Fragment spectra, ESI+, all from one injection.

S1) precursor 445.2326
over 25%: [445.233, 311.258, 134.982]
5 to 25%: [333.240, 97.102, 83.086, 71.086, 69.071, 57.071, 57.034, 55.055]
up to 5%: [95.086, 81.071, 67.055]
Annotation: Ion C20H39NaO7P+, likely [M+Na]+ of C20H39O7P; structure open. CE 27.5.
Possible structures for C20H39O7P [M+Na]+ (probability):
- CCCCCCC=CCCCCCCCC(=O)OCC(O)COP(=O)(O)OC (in silico): 0.17
- not listed: 0.83
Annotated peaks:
- 55.055 C4H7+
- 57.034 C3H5O+
- 57.071 C4H9+
- 67.055 C5H7+
- 69.071 C5H9+
- 71.086 C5H11+
- 81.071 C6H9+
- 83.086 C6H11+
- 97.102 C7H13+
- 134.982 CH5NaO4P+
- 311.258 C19H35O3+
- 333.240 C19H34NaO3+
- 445.233 precursor

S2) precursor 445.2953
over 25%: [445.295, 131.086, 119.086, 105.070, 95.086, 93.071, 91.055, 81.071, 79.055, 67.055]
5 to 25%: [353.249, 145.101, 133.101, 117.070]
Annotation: The ion is C27H41O5+. CE 27.5.
Annotated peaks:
- 67.055 C5H7+
- 79.055 C6H7+
- 81.071 C6H9+
- 91.055 C7H7+
- 93.071 C7H9+
- 95.086 C7H11+
- 105.070 C8H9+
- 117.070 C9H9+
- 119.086 C9H11+
- 131.086 C10H11+
- 133.101 C10H13+
- 145.101 C11H13+
- 353.249 C24H33O2+ loss of C3H8O3
- 445.295 precursor

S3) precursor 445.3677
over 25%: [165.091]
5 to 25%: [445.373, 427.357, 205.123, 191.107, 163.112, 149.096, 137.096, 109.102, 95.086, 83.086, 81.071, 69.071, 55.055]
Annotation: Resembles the [M+H]+ spectrum of alpha-TOCHOPHERYL ACETATE (CC(=O)Oc1c(C)c(C)c2c(c1C)CCC(C)(CCCC(C)CCCC(C)CCCC(C)C)O2, m/z 473.3989); the precursor differs by -C2H4. Likely C29H48O3, observed as [M+H]+. Likely change: C2H4 fewer (chain two carbons shorter). The formula is firmer than the structure. CE 27.5.
Annotated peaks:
- 55.055 C4H7+
- 69.071 C5H9+
- 81.071 C6H9+
- 83.086 C6H11+
- 95.086 C7H11+
- 109.102 C8H13+
- 137.096 C9H13O+
- 149.096 C10H13O+
- 165.091 C10H13O2+
- 445.373 precursor

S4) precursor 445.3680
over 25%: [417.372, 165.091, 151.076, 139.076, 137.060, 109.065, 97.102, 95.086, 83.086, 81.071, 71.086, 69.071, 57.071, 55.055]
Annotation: The ion is C29H49O3+. Likely class: Prenol lipids. CE 27.5.
Possible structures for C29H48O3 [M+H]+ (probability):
- Cc1c(OC=O)cc2c(c1C)OC(C)(CCCC(C)CCCC(C)CCCC(C)C)CC2: 0.08
- Cc1cc2c(c(C)c1OC=O)CCC(C)(CCCC(C)CCCC(C)CCCC(C)C)O2: 0.05
- CC(=O)Oc1cc(C)c2c(c1)CCC(C)(CCCC(C)CCCC(C)CCCC(C)C)O2: 0.04
- Cc1c(C)c2c(c(C=O)c1O)CCC(C)(CCCC(C)CCCC(C)CCCC(C)C)O2: 0.04
- not listed: 0.79
Annotated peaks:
- 55.055 C4H7+
- 57.071 C4H9+
- 69.071 C5H9+
- 71.086 C5H11+
- 81.071 C6H9+
- 83.086 C6H11+
- 95.086 C7H11+
- 97.102 C7H13+
- 109.065 C7H9O+
- 137.060 C8H9O2+
- 139.076 C8H11O2+
- 151.076 C9H11O2+
- 165.091 C10H13O2+
- 417.372 C28H49O2+ loss of CO

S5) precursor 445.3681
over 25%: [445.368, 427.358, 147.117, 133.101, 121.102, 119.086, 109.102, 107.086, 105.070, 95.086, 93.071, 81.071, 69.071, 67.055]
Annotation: The ion is C29H49O3+. CE 27.5.
Annotated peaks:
- 67.055 C5H7+
- 69.071 C5H9+
- 81.071 C6H9+
- 93.071 C7H9+
- 95.086 C7H11+
- 105.070 C8H9+
- 107.086 C8H11+
- 109.102 C8H13+
- 119.086 C9H11+
- 121.102 C9H13+
- 133.101 C10H13+
- 147.117 C11H15+
- 427.358 C29H47O2+ loss of H2O
- 445.368 precursor

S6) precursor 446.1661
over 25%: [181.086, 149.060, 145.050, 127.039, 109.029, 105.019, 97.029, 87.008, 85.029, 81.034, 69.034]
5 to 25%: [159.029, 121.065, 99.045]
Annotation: Ion C19H28NO11+, likely [M+NH4]+ of C19H24O11; structure open. CE 27.5.
Possible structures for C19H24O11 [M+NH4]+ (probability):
- C=CCc1cc(OC)c(O)c(OC2OC(COC(=O)CC(=O)O)C(O)C(O)C2O)c1 (in silico): 0.11
- not listed: 0.89
Annotated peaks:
- 69.034 C4H5O+
- 81.034 C5H5O+
- 85.029 C4H5O2+
- 87.008 C3H3O3+
- 97.029 C5H5O2+
- 99.045 C5H7O2+
- 105.019 C3H5O4+
- 109.029 C6H5O2+
- 121.065 C8H9O+
- 127.039 C6H7O3+
- 145.050 C6H9O4+
- 149.060 C9H9O2+
- 159.029 C6H7O5+
- 181.086 C10H13O3+

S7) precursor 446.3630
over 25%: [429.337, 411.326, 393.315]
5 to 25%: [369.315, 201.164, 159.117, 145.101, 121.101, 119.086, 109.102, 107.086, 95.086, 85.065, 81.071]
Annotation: Ion C28H48NO3+, likely [M+NH4]+ of C28H44O3; structure open. CE 27.5.
Annotated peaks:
- 81.071 C6H9+
- 85.065 C5H9O+
- 95.086 C7H11+
- 107.086 C8H11+
- 109.102 C8H13+
- 119.086 C9H11+
- 121.101 C9H13+
- 145.101 C11H13+
- 159.117 C12H15+
- 201.164 C15H21+
- 369.315 C26H41O+ loss of C2H7NO2
- 393.315 C28H41O+ loss of 2 H2O + NH3
- 411.326 C28H43O2+ loss of H2O + NH3
- 429.337 C28H45O3+ loss of NH3

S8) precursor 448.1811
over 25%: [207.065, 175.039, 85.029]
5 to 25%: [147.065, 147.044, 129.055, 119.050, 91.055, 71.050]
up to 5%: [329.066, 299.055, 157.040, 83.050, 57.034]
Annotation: Ion C19H30NO11+, likely [M+NH4]+ of C19H26O11; structure open. CE 27.5.
Annotated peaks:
- 71.050 C4H7O+
- 85.029 C4H5O2+
- 91.055 C7H7+
- 119.050 C8H7O+
- 129.055 C6H9O3+
- 147.044 C9H7O2+
- 147.065 C6H11O4+
- 175.039 C10H7O3+
- 207.065 C11H11O4+

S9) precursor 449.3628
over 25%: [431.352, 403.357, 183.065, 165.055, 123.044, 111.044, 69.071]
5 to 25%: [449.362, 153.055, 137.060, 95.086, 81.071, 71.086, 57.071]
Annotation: The ion is C28H49O4+. CE 27.5.
Annotated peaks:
- 57.071 C4H9+
- 69.071 C5H9+
- 71.086 C5H11+
- 81.071 C6H9+
- 95.086 C7H11+
- 111.044 C6H7O2+
- 123.044 C7H7O2+
- 137.060 C8H9O2+
- 153.055 C8H9O3+
- 165.055 C9H9O3+
- 183.065 C9H11O4+
- 403.357 C27H47O2+ loss of CH2O2
- 431.352 C28H47O3+ loss of H2O
- 449.362 precursor

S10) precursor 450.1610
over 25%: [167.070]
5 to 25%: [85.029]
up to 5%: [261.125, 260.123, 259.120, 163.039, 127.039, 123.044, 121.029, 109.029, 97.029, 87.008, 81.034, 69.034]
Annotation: Ion C18H28NO12+, likely [M+NH4]+ of C18H24O12; structure open. CE 27.5.
Annotated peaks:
- 81.034 C5H5O+
- 85.029 C4H5O2+
- 123.044 C7H7O2+
- 167.070 C9H11O3+

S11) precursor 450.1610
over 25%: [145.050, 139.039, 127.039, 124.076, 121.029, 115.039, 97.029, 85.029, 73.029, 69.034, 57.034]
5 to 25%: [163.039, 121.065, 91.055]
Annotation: The ion is C18H28NO12+. Likely class: Organooxygen compounds. CE 27.5.
Annotated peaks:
- 57.034 C3H5O+
- 69.034 C4H5O+
- 73.029 C3H5O2+
- 85.029 C4H5O2+
- 91.055 C7H7+
- 97.029 C5H5O2+
- 115.039 C5H7O3+
- 121.029 C7H5O2+
- 121.065 C8H9O+
- 127.039 C6H7O3+
- 139.039 C7H7O3+
- 145.050 C6H9O4+
- 163.039 C9H7O3+

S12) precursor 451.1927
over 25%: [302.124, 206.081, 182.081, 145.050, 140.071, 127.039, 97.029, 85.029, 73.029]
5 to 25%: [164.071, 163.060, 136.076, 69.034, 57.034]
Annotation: Ion C18H31N2O11+, likely [M+NH4]+ of C18H27NO11; structure open. CE 27.5.
Annotated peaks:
- 57.034 C3H5O+
- 69.034 C4H5O+
- 73.029 C3H5O2+
- 85.029 C4H5O2+
- 97.029 C5H5O2+
- 127.039 C6H7O3+
- 136.076 C8H10NO+
- 140.071 C7H10NO2+
- 145.050 C6H9O4+
- 163.060 C6H11O5+
- 164.071 C9H10NO2+
- 182.081 C9H12NO3+
- 206.081 C11H12NO3+
- 302.124 C13H20NO7+

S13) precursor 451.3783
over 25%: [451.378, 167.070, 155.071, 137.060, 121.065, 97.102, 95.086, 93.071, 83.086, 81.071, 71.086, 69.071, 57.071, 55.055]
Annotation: The ion is C28H51O4+. CE 27.5.
Annotated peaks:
- 55.055 C4H7+
- 57.071 C4H9+
- 69.071 C5H9+
- 71.086 C5H11+
- 81.071 C6H9+
- 83.086 C6H11+
- 93.071 C7H9+
- 95.086 C7H11+
- 97.102 C7H13+
- 121.065 C8H9O+
- 137.060 C8H9O2+
- 155.071 C8H11O3+
- 167.070 C9H11O3+
- 451.378 precursor

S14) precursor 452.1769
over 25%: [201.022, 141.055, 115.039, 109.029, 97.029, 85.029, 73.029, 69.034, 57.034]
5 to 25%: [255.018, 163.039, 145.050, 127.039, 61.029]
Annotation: The ion is C18H30NO12+. Likely class: Organooxygen compounds. CE 27.5.
Annotated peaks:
- 57.034 C3H5O+
- 61.029 C2H5O2+
- 69.034 C4H5O+
- 73.029 C3H5O2+
- 85.029 C4H5O2+
- 97.029 C5H5O2+
- 109.029 C6H5O2+
- 115.039 C5H7O3+
- 127.039 C6H7O3+
- 141.055 C7H9O3+
- 145.050 C6H9O4+
- 163.039 C9H7O3+

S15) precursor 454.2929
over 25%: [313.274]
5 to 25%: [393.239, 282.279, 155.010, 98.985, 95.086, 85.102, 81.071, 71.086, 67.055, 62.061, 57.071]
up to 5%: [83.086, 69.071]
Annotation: [M+H]+ of LPE 16:0, C21H44NO7P (rule-based lipid annotation). CE 27.5.
Annotated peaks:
- 57.071 C4H9+
- 62.061 C2H8NO+
- 67.055 C5H7+
- 69.071 C5H9+
- 71.086 C5H11+
- 81.071 C6H9+
- 83.086 C6H11+
- 85.102 C6H13+
- 95.086 C7H11+
- 98.985 H4O4P+
- 155.010 C3H8O5P+
- 282.279 C18H36NO+
- 313.274 C19H37O3+

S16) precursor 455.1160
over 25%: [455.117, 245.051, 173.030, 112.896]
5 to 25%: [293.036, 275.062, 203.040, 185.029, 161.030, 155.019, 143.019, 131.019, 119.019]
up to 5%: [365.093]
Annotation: No confident match or formula. CE 27.5.

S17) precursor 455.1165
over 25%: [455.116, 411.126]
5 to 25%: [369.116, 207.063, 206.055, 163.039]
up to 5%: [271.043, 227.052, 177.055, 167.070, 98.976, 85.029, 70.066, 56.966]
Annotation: Ion C18H24NaO12+, likely [M+Na]+ of C18H24O12; structure open. CE 27.5.
Possible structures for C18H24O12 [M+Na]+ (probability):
- COc1cc(CO)cc(OC)c1OC1OC(COC(=O)CC(=O)O)C(O)C(O)C1O (in silico): 0.19
- not listed: 0.81
Annotated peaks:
- 85.029 C4H5O2+
- 163.039 C9H7O3+
- 167.070 C9H11O3+
- 177.055 C10H9O3+
- 206.055 C9H11NaO4+•
- 207.063 C9H12NaO4+
- 227.052 C8H12NaO6+
- 271.043 C9H12NaO8+
- 369.116 C15H22NaO9+ loss of C3H2O3
- 411.126 C17H24NaO10+ loss of CO2
- 455.116 precursor

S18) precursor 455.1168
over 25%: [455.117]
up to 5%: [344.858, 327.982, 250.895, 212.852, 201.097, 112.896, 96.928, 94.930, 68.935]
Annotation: Not annotated. CE 27.5.

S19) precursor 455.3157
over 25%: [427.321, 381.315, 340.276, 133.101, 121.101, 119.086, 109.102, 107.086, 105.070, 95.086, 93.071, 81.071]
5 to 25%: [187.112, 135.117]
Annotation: Level 3: related to the [M+H-H2O]+ ion of enoxolone, CC1(C(=O)O)CCC2(C)CCC3(C)C(=CC(=O)C4C5(C)CCC(O)C(C)(C)C5CCC43C)C2C1, with +O -CH2 (+1.9793 Da). Ion formula C29H43O4+. Treat the relationship as a lead only. CE 27.5.
Annotated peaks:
- 81.071 C6H9+
- 93.071 C7H9+
- 95.086 C7H11+
- 105.070 C8H9+
- 107.086 C8H11+
- 109.102 C8H13+
- 119.086 C9H11+
- 121.101 C9H13+
- 133.101 C10H13+
- 135.117 C10H15+
- 187.112 C13H15O+

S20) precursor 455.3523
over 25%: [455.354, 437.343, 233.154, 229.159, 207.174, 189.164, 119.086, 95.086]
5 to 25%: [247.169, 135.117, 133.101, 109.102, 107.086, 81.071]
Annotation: The ion is C30H47O3+. CE 27.5.
Annotated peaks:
- 81.071 C6H9+
- 95.086 C7H11+
- 107.086 C8H11+
- 109.102 C8H13+
- 119.086 C9H11+
- 133.101 C10H13+
- 135.117 C10H15+
- 189.164 C14H21+
- 207.174 C14H23O+
- 229.159 C16H21O+
- 233.154 C15H21O2+
- 247.169 C16H23O2+
- 437.343 C30H45O2+ loss of H2O
- 455.354 precursor

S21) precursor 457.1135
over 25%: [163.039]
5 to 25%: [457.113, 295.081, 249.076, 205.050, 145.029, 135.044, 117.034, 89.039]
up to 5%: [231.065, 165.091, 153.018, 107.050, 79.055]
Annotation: Best ion formula, uncertain: C23H21O10+. CE 27.5.
Annotated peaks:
- 89.039 C7H5+
- 117.034 C8H5O+
- 135.044 C8H7O2+
- 145.029 C9H5O2+
- 163.039 C9H7O3+
- 205.050 C11H9O4+
- 249.076 C13H13O5+
- 295.081 C14H15O7+
- 457.113 precursor

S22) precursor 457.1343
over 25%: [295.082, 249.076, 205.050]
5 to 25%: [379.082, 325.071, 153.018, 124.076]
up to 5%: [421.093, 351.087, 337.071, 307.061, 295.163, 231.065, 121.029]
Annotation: Ion C20H25O12+, likely [M+H]+ of C20H24O12; structure open. CE 27.5.
Annotated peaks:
- 153.018 C7H5O4+
- 205.050 C11H9O4+
- 249.076 C13H13O5+
- 295.082 C14H15O7+
- 325.071 C18H13O6+
- 337.071 C19H13O6+

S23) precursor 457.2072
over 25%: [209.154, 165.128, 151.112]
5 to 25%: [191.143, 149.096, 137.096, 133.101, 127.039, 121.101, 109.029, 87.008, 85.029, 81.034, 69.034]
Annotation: The ion is C22H33O10+. Likely class: Fatty Acyls. CE 27.5.
Annotated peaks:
- 69.034 C4H5O+
- 81.034 C5H5O+
- 85.029 C4H5O2+
- 87.008 C3H3O3+
- 109.029 C6H5O2+
- 121.101 C9H13+
- 127.039 C6H7O3+
- 133.101 C10H13+
- 137.096 C9H13O+
- 149.096 C10H13O+
- 151.112 C10H15O+
- 165.128 C11H17O+
- 191.143 C13H19O+
- 209.154 C13H21O2+

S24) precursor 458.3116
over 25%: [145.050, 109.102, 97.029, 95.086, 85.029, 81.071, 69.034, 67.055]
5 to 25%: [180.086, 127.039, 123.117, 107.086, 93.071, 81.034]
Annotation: The ion is C24H44NO7+. CE 27.5.
Annotated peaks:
- 67.055 C5H7+
- 69.034 C4H5O+
- 81.034 C5H5O+
- 81.071 C6H9+
- 85.029 C4H5O2+
- 93.071 C7H9+
- 95.086 C7H11+
- 97.029 C5H5O2+
- 107.086 C8H11+
- 109.102 C8H13+
- 123.117 C9H15+
- 127.039 C6H7O3+
- 145.050 C6H9O4+
- 180.086 C6H14NO5+

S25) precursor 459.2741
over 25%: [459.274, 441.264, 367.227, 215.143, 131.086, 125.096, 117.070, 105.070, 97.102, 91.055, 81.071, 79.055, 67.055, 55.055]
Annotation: The ion is C27H39O6+. CE 27.5.
Annotated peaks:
- 55.055 C4H7+
- 67.055 C5H7+
- 79.055 C6H7+
- 81.071 C6H9+
- 91.055 C7H7+
- 97.102 C7H13+
- 105.070 C8H9+
- 117.070 C9H9+
- 125.096 C8H13O+
- 131.086 C10H11+
- 215.143 C15H19O+
- 367.227 C24H31O3+ loss of C3H8O3
- 441.264 C27H37O5+ loss of H2O
- 459.274 precursor

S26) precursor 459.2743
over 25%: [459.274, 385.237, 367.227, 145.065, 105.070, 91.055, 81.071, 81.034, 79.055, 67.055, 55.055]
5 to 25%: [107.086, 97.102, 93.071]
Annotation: The ion is C27H39O6+. CE 27.5.
Annotated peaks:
- 55.055 C4H7+
- 67.055 C5H7+
- 79.055 C6H7+
- 81.034 C5H5O+
- 81.071 C6H9+
- 91.055 C7H7+
- 93.071 C7H9+
- 97.102 C7H13+
- 105.070 C8H9+
- 107.086 C8H11+
- 145.065 C10H9O+
- 367.227 C24H31O3+ loss of C3H8O3
- 385.237 C24H33O4+ loss of C3H6O2
- 459.274 precursor

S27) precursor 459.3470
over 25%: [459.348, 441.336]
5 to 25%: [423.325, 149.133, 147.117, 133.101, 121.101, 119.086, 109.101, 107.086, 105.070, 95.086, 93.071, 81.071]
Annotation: Ion C29H47O4+, likely [M+H]+ of C29H46O4; structure open. Likely class: Prenol lipids. CE 27.5.
Annotated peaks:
- 81.071 C6H9+
- 93.071 C7H9+
- 95.086 C7H11+
- 105.070 C8H9+
- 107.086 C8H11+
- 109.101 C8H13+
- 119.086 C9H11+
- 121.101 C9H13+
- 133.101 C10H13+
- 147.117 C11H15+
- 149.133 C11H17+
- 441.336 C29H45O3+ loss of H2O
- 459.348 precursor

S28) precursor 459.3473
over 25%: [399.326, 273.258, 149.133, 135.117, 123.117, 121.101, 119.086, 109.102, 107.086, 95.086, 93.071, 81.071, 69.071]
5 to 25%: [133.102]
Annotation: The ion is C29H47O4+. CE 27.5.
Annotated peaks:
- 69.071 C5H9+
- 81.071 C6H9+
- 93.071 C7H9+
- 95.086 C7H11+
- 107.086 C8H11+
- 109.102 C8H13+
- 119.086 C9H11+
- 121.101 C9H13+
- 123.117 C9H15+
- 133.102 C10H13+
- 135.117 C10H15+
- 149.133 C11H17+
- 273.258 C20H33+
- 399.326 C27H43O2+ loss of C2H4O2

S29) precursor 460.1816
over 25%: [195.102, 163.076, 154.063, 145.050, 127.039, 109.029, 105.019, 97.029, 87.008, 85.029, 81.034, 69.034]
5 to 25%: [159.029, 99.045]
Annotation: Ion C20H30NO11+, likely [M+NH4]+ of C20H26O11; structure open. CE 27.5.
Possible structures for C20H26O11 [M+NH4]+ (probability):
- C=CCc1cc(OC)c(OC2OC(COC(=O)CC(=O)O)C(O)C(O)C2O)c(OC)c1 (in silico): 0.11
- not listed: 0.89
Annotated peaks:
- 69.034 C4H5O+
- 81.034 C5H5O+
- 85.029 C4H5O2+
- 87.008 C3H3O3+
- 97.029 C5H5O2+
- 99.045 C5H7O2+
- 105.019 C3H5O4+
- 109.029 C6H5O2+
- 127.039 C6H7O3+
- 145.050 C6H9O4+
- 154.063 C8H10O3+•
- 159.029 C6H7O5+
- 163.076 C10H11O2+
- 195.102 C11H15O3+

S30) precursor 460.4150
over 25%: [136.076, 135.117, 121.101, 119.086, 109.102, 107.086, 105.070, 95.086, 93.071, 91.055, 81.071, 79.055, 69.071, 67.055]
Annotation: The ion is C30H54NO2+. Likely class: Prenol lipids. CE 27.5.
Annotated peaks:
- 67.055 C5H7+
- 69.071 C5H9+
- 79.055 C6H7+
- 81.071 C6H9+
- 91.055 C7H7+
- 93.071 C7H9+
- 95.086 C7H11+
- 105.070 C8H9+
- 107.086 C8H11+
- 109.102 C8H13+
- 119.086 C9H11+
- 121.101 C9H13+
- 135.117 C10H15+

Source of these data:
Study organism: Phyllostachys edulis
Acquired on: Q Exactive
Title: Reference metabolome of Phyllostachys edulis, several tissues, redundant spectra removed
